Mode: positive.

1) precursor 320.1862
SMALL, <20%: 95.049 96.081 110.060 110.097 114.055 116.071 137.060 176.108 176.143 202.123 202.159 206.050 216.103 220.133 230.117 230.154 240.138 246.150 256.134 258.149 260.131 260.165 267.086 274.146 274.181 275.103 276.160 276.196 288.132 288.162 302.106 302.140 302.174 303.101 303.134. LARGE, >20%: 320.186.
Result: Tentative composition C18H26NO4+. RT = 0.7 min

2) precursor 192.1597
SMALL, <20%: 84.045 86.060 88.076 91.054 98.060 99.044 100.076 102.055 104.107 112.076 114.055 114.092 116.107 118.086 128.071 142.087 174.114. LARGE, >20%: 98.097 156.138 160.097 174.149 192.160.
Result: Ion C9H22NO3+, likely [M+H]+ of C9H21NO3; structure open. RT = 0.8 min.
Chance of each structure for C9H21NO3 [M+H]+: Triisopropanolamine, CC(O)CN(CC(C)O)CC(C)O (13%) | none of these (87%)

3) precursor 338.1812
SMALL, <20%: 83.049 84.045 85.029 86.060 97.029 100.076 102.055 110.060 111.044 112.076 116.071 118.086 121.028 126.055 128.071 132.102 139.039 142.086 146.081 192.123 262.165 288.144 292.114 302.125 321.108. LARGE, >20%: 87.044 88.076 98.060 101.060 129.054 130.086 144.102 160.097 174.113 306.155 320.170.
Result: Unknown. RT = 0.9 min

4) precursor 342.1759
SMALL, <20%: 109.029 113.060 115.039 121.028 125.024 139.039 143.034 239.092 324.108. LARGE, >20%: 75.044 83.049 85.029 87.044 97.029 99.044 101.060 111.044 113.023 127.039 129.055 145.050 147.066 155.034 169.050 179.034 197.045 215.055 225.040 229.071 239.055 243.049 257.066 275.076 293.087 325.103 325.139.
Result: Ion C13H28NO9+, likely [M+NH4]+ of C13H24O9; structure open. RT = 1.1 min

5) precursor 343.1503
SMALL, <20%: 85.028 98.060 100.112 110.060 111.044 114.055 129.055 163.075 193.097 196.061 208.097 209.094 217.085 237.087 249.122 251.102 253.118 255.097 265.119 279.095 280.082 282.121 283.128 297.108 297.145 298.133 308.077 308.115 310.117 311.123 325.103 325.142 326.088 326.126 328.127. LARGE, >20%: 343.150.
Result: Ion C15H23N2O7+, likely [M+H]+ of C15H22N2O7; structure open. RT = 1.2 min

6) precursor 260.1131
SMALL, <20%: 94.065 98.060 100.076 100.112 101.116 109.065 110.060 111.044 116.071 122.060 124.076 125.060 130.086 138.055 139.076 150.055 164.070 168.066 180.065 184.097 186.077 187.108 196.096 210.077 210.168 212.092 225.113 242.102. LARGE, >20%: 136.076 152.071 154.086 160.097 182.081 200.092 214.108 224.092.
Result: Unassigned. RT = 1.2 min

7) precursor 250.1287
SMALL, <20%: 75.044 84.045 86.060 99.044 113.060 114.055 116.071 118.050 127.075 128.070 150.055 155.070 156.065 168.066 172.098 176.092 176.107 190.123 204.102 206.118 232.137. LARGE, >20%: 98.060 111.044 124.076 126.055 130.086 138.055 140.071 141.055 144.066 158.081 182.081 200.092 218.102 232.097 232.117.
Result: Ion C10H20NO6+, likely [M+H]+ of C10H19NO6; structure open. RT = 1.4 min

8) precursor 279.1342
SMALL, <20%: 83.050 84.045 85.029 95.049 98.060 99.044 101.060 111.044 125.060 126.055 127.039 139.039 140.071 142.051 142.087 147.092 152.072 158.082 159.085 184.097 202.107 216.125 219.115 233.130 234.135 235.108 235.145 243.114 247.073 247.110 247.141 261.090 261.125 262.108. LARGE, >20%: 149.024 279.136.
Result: Not annotated. RT = 1.6 min

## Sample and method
Source given for the study: Ocean Environmental Samples
Instrument: Q Exactive
Study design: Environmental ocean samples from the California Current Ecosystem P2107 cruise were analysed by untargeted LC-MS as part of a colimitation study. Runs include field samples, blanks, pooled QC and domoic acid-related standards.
Method: Q Exactive
Title: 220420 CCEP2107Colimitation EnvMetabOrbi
